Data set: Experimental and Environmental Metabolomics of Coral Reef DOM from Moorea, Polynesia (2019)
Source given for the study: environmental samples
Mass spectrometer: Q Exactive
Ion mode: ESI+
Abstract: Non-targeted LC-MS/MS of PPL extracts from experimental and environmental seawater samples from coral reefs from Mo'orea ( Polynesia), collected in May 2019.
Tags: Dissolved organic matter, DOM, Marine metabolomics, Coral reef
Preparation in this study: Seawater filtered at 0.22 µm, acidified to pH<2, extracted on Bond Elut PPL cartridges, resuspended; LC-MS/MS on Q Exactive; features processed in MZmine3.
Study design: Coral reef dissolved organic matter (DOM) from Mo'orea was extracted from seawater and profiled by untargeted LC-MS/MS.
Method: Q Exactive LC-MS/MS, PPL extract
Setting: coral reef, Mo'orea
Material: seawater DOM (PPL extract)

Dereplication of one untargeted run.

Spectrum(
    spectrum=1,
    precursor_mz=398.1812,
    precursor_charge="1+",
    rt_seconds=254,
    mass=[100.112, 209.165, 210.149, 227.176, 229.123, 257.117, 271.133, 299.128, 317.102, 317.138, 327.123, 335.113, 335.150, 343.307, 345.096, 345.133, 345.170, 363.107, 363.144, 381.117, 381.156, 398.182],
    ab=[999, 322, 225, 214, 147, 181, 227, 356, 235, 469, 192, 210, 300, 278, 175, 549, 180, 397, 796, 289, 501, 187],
    ion=["", "", "C12H20NO2+", "", "C15H17O2+", "C16H17O3+", "C17H19O3+", "C18H19O4+ loss of CH9NO4", "C17H17O6+ loss of C2H11NO2", "C18H21O5+ loss of CH7NO3", "C19H19O5+ loss of H9NO3", "C17H19O7+ loss of C2H9NO", "C18H23O6+ loss of CH5NO2", "", "", "C19H21O6+ loss of 2 H2O + NH3", "", "", "C19H23O7+ loss of H2O + NH3", "", "C19H25O8+ loss of NH3", "precursor"]
)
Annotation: Composition C19H28NO8+; not identified further.

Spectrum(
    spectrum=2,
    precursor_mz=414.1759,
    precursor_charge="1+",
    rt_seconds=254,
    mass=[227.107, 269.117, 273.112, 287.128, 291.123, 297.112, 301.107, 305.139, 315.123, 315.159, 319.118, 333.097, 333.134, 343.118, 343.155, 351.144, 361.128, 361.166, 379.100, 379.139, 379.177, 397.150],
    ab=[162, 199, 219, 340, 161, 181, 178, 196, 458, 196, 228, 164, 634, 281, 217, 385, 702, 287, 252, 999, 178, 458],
    ion=["C15H15O2+", "C17H17O3+", "C16H17O4+", "C17H19O4+", "C16H19O5+", "C18H17O4+", "C17H17O5+", "C17H21O5+", "C18H19O5+ loss of CH9NO4", "", "C17H19O6+ loss of C2H9NO3", "C17H17O7+ loss of C2H11NO2", "C18H21O6+ loss of CH7NO3", "C19H19O6+ loss of H9NO3", "", "C18H23O7+ loss of CH5NO2", "C19H21O7+ loss of 2 H2O + NH3", "", "", "C19H23O8+ loss of H2O + NH3", "", "C19H25O9+ loss of NH3"]
)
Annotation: Ion C19H28NO9+, likely [M+NH4]+ of C19H24O9; structure open.

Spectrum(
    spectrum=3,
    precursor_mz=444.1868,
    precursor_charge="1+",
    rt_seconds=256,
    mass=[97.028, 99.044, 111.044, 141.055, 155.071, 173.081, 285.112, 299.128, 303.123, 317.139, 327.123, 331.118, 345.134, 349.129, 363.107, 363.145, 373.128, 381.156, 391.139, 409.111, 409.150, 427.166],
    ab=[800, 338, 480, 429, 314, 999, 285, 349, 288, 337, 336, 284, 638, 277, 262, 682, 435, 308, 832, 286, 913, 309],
    ion=["C5H5O2+", "C5H7O2+", "C6H7O2+", "C7H9O3+", "C8H11O3+", "C8H13O4+", "C17H17O4+", "C18H19O4+", "C17H19O5+", "C18H21O5+", "C19H19O5+", "C18H19O6+", "C19H21O6+ loss of CH9NO4", "C18H21O7+ loss of C2H9NO3", "C18H19O8+ loss of C2H11NO2", "C19H23O7+ loss of CH7NO3", "C20H21O7+ loss of H9NO3", "C19H25O8+ loss of CH5NO2", "C20H23O8+ loss of 2 H2O + NH3", "", "C20H25O9+ loss of H2O + NH3", ""]
)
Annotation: Ion C20H30NO10+, likely [M+NH4]+ of C20H26O10; structure open.

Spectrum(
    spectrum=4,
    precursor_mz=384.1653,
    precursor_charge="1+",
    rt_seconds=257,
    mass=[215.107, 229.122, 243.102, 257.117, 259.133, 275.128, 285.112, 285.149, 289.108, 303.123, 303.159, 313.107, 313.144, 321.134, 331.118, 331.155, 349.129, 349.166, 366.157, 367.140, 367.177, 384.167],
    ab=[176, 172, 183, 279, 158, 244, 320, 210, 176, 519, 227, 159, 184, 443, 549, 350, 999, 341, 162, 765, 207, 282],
    ion=["C14H15O2+", "C15H17O2+", "C15H15O3+", "C16H17O3+", "C16H19O3+", "C16H19O4+", "C17H17O4+ loss of CH9NO4", "", "C16H17O5+ loss of C2H9NO3", "C17H19O5+ loss of CH7NO3", "", "C18H17O5+ loss of H9NO3", "", "C17H21O6+ loss of CH5NO2", "C18H19O6+ loss of 2 H2O + NH3", "", "C18H21O7+ loss of H2O + NH3", "", "C18H24NO7+ loss of H2O", "C18H23O8+ loss of NH3", "", "precursor"]
)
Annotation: Ion C18H26NO8+, likely [M+NH4]+ of C18H22O8; structure open.

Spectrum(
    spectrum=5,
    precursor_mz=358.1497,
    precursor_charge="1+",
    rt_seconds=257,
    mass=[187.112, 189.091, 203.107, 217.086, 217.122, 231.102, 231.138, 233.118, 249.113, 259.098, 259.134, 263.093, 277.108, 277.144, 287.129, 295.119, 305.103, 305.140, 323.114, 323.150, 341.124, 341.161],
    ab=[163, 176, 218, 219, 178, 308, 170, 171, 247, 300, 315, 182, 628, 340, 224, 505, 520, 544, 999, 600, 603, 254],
    ion=["C13H15O+", "C12H13O2+", "C13H15O2+", "C13H13O3+", "C14H17O2+", "C14H15O3+", "C15H19O2+", "C14H17O3+", "C14H17O4+", "C15H15O4+ loss of CH9NO4", "", "C14H15O5+ loss of C2H9NO3", "C15H17O5+ loss of CH7NO3", "", "", "C15H19O6+ loss of CH5NO2", "C16H17O6+ loss of 2 H2O + NH3", "", "C16H19O7+ loss of H2O + NH3", "", "C16H21O8+ loss of NH3", ""]
)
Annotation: Ion C16H24NO8+, likely [M+NH4]+ of C16H20O8; structure open.
